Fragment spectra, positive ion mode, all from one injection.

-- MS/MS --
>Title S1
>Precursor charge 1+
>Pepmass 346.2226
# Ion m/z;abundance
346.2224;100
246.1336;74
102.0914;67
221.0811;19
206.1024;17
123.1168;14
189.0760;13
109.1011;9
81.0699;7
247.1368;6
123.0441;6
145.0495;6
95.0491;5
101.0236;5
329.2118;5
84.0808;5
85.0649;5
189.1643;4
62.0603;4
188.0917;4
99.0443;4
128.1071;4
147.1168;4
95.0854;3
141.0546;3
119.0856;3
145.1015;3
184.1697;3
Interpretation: Likely formula C17H31NO6 ([M+H]+, ion C17H32NO6+). (p = 0.98). tR 0.7 min.
Structure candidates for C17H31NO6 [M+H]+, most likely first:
CC1(C)CC(O)CC(C)(C)N1CCOC(=O)CCC(=O)OCCO (in silico) 16%
COC(=O)CC(OCCN1C(C)(C)CC(O)CC1(C)C)C(=O)OC 3%
something else 81%
Fragment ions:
62.0603 C2H8NO+
81.0699 C6H9+
84.0808 C5H10N+
85.0649 C5H9O+
95.0491 C6H7O+
95.0854 C7H11+
99.0443 C5H7O2+
101.0236 C4H5O3+
102.0914 C5H12NO+
109.1011 C8H13+
119.0856 C9H11+
123.0441 C7H7O2+
123.1168 C9H15+
128.1071 C7H14NO+
141.0546 C7H9O3+
145.0495 C6H9O4+
145.1015 C11H13+
184.1697 C11H22NO+ (loss of C6H10O5)
188.0917 C8H14NO4+ (loss of C9H18O2)
189.0760 C8H13O5+ (loss of C9H19NO)
189.1643 C14H21+ (loss of C3H11NO6)
206.1024 C8H16NO5+ (loss of C9H16O)
246.1336 C11H20NO5+ (loss of C6H12O)
346.2224 C17H32NO6+ precursor

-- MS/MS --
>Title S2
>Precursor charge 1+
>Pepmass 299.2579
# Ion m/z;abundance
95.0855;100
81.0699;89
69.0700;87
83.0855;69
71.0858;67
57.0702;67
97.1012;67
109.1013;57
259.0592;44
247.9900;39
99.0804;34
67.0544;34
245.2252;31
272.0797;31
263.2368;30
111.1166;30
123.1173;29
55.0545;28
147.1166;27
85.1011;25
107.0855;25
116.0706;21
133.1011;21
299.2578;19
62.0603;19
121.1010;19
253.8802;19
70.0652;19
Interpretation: Level 4: C18H35O3+. tR 0.7 min.
Fragment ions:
55.0545 C4H7+
57.0702 C4H9+
67.0544 C5H7+
69.0700 C5H9+
71.0858 C5H11+
81.0699 C6H9+
83.0855 C6H11+
85.1011 C6H13+
95.0855 C7H11+
97.1012 C7H13+
99.0804 C6H11O+
107.0855 C8H11+ (loss of C10H24O3)
109.1013 C8H13+ (loss of C10H22O3)
111.1166 C8H15+ (loss of C10H20O3)
123.1173 C9H15+ (loss of C9H20O3)
263.2368 C18H31O+ (loss of 2 H2O)
299.2578 C18H35O3+ precursor

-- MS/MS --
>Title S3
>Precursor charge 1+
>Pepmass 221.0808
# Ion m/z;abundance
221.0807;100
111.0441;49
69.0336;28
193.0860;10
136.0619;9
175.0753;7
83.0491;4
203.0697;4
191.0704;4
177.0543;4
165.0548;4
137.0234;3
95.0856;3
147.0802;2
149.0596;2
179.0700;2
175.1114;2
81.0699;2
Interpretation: Ion formula C12H13O4+; adduct and structure open. (p = 0.99). tR 0.7 min.
Fragment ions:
69.0336 C4H5O+ (loss of C8H8O3)
81.0699 C6H9+ (loss of C6H4O4)
83.0491 C5H7O+ (loss of C7H6O3)
111.0441 C6H7O2+ (loss of C6H6O2)
137.0234 C7H5O3+ (loss of C5H8O)
147.0802 C10H11O+ (loss of C2H2O3)
149.0596 C9H9O2+ (loss of C3H4O2)
165.0548 C9H9O3+ (loss of C3H4O)
175.0753 C11H11O2+ (loss of CH2O2)
177.0543 C10H9O3+ (loss of C2H4O)
179.0700 C10H11O3+ (loss of C2H2O)
191.0704 C11H11O3+ (loss of CH2O)
193.0860 C11H13O3+ (loss of CO)
203.0697 C12H11O3+ (loss of H2O)
221.0807 C12H13O4+ precursor

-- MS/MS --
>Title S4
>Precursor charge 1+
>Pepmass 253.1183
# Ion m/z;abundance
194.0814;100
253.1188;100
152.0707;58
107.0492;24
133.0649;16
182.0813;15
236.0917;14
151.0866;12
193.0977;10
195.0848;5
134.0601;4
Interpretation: Likely formula C12H16N2O4 ([M+H]+, ion C12H17N2O4+). Likely class: Pyridines and derivatives. (p = 0.93). tR 0.8 min.
Structure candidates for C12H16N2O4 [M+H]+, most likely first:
CC(=O)NCc1c(COC(C)=O)cnc(C)c1O (in silico) 20%
CC(=O)NCc1c(CO)cnc(C)c1OC(C)=O 3%
something else 77%
Fragment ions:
107.0492 C7H7O+ (loss of C5H10N2O3)
133.0649 C9H9O+ (loss of C3H8N2O3)
134.0601 C8H8NO+ (loss of C4H9NO3)
151.0866 C8H11N2O+ (loss of C4H6O3)
152.0707 C8H10NO2+ (loss of C4H7NO2)
182.0813 C9H12NO3+ (loss of C3H5NO)
193.0977 C10H13N2O2+ (loss of C2H4O2)
194.0814 C10H12NO3+ (loss of C2H5NO)
236.0917 C12H14NO4+ (loss of NH3)
253.1188 C12H17N2O4+ precursor

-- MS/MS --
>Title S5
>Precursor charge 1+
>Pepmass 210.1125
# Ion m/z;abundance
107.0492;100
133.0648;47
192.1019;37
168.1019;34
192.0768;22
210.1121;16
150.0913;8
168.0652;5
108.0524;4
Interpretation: Likely formula C11H15NO3 ([M+H]+, ion C11H16NO3+). (p = 0.83). tR 0.7 min.
Structure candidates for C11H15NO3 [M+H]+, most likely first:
N-[(2S)-1-hydroxy-3-(4-hydroxyphenyl)propan-2-yl]acetamide, CC(=O)NC(CO)Cc1ccc(O)cc1 (in silico) 10%
something else 90%
Fragment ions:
107.0492 C7H7O+ (loss of C4H9NO2)
133.0648 C9H9O+ (loss of C2H7NO2)
150.0913 C9H12NO+ (loss of C2H4O2)
168.0652 C8H10NO3+ (loss of C3H6)
168.1019 C9H14NO2+ (loss of C2H2O)
192.1019 C11H14NO2+ (loss of H2O)
210.1121 C11H16NO3+ precursor

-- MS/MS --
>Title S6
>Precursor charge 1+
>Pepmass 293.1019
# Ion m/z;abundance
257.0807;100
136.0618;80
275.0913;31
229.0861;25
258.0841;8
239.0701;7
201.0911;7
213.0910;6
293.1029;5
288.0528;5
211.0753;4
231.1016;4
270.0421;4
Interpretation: Ion formula C15H17O6+; adduct and structure open. (p = 1.00). tR 0.7 min.
Fragment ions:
201.0911 C13H13O2+ (loss of C2H4O4)
211.0753 C14H11O2+ (loss of CH6O4)
213.0910 C14H13O2+ (loss of CH4O4)
229.0861 C14H13O3+ (loss of CH2O2 + H2O)
231.1016 C14H15O3+ (loss of CH2O3)
239.0701 C15H11O3+ (loss of 3 H2O)
257.0807 C15H13O4+ (loss of 2 H2O)
275.0913 C15H15O5+ (loss of H2O)
293.1029 C15H17O6+ precursor

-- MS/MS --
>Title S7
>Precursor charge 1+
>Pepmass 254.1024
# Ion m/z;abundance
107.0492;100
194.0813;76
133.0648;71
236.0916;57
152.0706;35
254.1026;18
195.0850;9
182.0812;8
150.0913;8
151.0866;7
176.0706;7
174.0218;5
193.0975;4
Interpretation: Likely formula C12H15NO5 ([M+H]+, ion C12H16NO5+). (p = 0.82). tR 0.8 min.
Fragment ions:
107.0492 C7H7O+ (loss of C5H9NO4)
133.0648 C9H9O+ (loss of C3H7NO4)
150.0913 C9H12NO+ (loss of C3H4O4)
152.0706 C8H10NO2+ (loss of C4H6O3)
176.0706 C10H10NO2+ (loss of C2H6O3)
182.0812 C9H12NO3+ (loss of C3H4O2)
194.0813 C10H12NO3+ (loss of C2H4O2)
236.0916 C12H14NO4+ (loss of H2O)
254.1026 C12H16NO5+ precursor

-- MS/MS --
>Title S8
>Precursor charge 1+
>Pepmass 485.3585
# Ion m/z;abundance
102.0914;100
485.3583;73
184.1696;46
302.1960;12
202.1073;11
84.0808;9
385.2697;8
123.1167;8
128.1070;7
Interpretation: Likely formula C26H48N2O6 ([M+H]+, ion C26H49N2O6+). (p = 0.97). tR 1.0 min.
Structure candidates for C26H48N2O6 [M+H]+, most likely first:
CC1(C)CC(OC(=O)CCC(=O)OC2CC(C)(C)N(CCO)C(C)(C)C2)CC(C)(C)N1CCO 49%
CCON1C(C)(C)CC(OC(=O)CCC(=O)OC2CC(C)(C)N(OCC)C(C)(C)C2)CC1(C)C 5%
something else 46%
Fragment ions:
84.0808 C5H10N+
102.0914 C5H12NO+
123.1167 C9H15+
128.1070 C7H14NO+
184.1696 C11H22NO+
202.1073 C9H16NO4+
302.1960 C15H28NO5+ (loss of C11H21NO)
385.2697 C20H37N2O5+ (loss of C6H12O)
485.3583 C26H49N2O6+ precursor

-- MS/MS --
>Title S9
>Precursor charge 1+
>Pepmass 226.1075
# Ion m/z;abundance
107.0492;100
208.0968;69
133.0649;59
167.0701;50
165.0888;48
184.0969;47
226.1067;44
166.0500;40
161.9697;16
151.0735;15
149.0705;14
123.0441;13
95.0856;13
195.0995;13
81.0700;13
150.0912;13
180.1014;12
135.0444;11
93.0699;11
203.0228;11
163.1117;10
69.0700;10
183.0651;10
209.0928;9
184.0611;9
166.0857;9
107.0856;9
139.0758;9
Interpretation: Ion formula C11H16NO4+; adduct and structure open. (p = 1.00). tR 0.7 min.
Fragment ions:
69.0700 C5H9+ (loss of C6H7NO4)
81.0700 C6H9+ (loss of C5H7NO4)
93.0699 C7H9+ (loss of C4H7NO4)
95.0856 C7H11+ (loss of C4H5NO4)
107.0492 C7H7O+ (loss of C4H9NO3)
107.0856 C8H11+ (loss of C3H5NO4)
123.0441 C7H7O2+ (loss of C4H9NO2)
133.0649 C9H9O+ (loss of C2H7NO3)
135.0444 C8H7O2+ (loss of C3H9NO2)
139.0758 C8H11O2+ (loss of C3H5NO2)
150.0912 C9H12NO+ (loss of C2H4O3)
166.0500 C8H8NO3+ (loss of C3H8O)
166.0857 C9H12NO2+ (loss of C2H4O2)
167.0701 C9H11O3+ (loss of C2H5NO)
180.1014 C10H14NO2+ (loss of CH2O2)
183.0651 C9H11O4+ (loss of C2H5N)
184.0611 C8H10NO4+ (loss of C3H6)
184.0969 C9H14NO3+ (loss of C2H2O)
208.0968 C11H14NO3+ (loss of H2O)
226.1067 C11H16NO4+ precursor

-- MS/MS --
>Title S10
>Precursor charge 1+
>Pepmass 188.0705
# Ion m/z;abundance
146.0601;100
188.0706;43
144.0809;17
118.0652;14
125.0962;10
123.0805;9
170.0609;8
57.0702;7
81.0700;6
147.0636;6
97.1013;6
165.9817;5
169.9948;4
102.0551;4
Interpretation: Ion formula C11H10NO2+; adduct and structure open. (p = 1.00). tR 0.8 min.
Fragment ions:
118.0652 C8H8N+ (loss of C3H2O2)
144.0809 C10H10N+ (loss of CO2)
146.0601 C9H8NO+ (loss of C2H2O)
170.0609 C11H8NO+ (loss of H2O)
188.0706 C11H10NO2+ precursor

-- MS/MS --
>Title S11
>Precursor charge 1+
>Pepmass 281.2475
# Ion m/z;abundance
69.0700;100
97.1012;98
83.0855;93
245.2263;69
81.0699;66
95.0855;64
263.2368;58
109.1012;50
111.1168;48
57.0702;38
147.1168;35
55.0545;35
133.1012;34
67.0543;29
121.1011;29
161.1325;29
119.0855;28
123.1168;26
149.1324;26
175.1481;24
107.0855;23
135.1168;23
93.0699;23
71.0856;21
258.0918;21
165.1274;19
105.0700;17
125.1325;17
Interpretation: Ion formula C18H33O2+; adduct and structure open. (p = 1.00). tR 0.9 min.
Fragment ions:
55.0545 C4H7+
57.0702 C4H9+
67.0543 C5H7+
69.0700 C5H9+
71.0856 C5H11+
81.0699 C6H9+
83.0855 C6H11+ (loss of C12H22O2)
93.0699 C7H9+ (loss of C11H24O2)
95.0855 C7H11+ (loss of C11H22O2)
97.1012 C7H13+ (loss of C11H20O2)
105.0700 C8H9+ (loss of C10H24O2)
107.0855 C8H11+ (loss of C10H22O2)
109.1012 C8H13+ (loss of C10H20O2)
111.1168 C8H15+ (loss of C10H18O2)
119.0855 C9H11+ (loss of C9H22O2)
123.1168 C9H15+ (loss of C9H18O2)
125.1325 C9H17+ (loss of C9H16O2)
149.1324 C11H17+ (loss of C7H16O2)
165.1274 C11H17O+ (loss of C7H16O)
245.2263 C18H29+ (loss of 2 H2O)
263.2368 C18H31O+ (loss of H2O)

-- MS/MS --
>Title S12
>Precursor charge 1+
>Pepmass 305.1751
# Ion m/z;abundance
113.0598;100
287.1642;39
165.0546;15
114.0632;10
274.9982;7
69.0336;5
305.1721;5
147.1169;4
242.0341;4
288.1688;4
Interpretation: Ion formula C18H25O4+; adduct and structure open. (p = 1.00). tR 0.8 min.
Fragment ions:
69.0336 C4H5O+
113.0598 C6H9O2+ (loss of C12H16O2)
165.0546 C9H9O3+ (loss of C9H16O)
287.1642 C18H23O3+ (loss of H2O)
305.1721 C18H25O4+ precursor

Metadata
Organism or sample type: Alternaria
MS platform: Q Exactive
Preparation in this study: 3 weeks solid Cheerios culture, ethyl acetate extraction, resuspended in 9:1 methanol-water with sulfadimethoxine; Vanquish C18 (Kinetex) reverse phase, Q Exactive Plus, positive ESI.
Extract: ethyl acetate
Time: 3 weeks
Material: fungal culture extract
Method: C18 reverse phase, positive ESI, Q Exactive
Data set: Chemical and Genetic Fungal Diversity
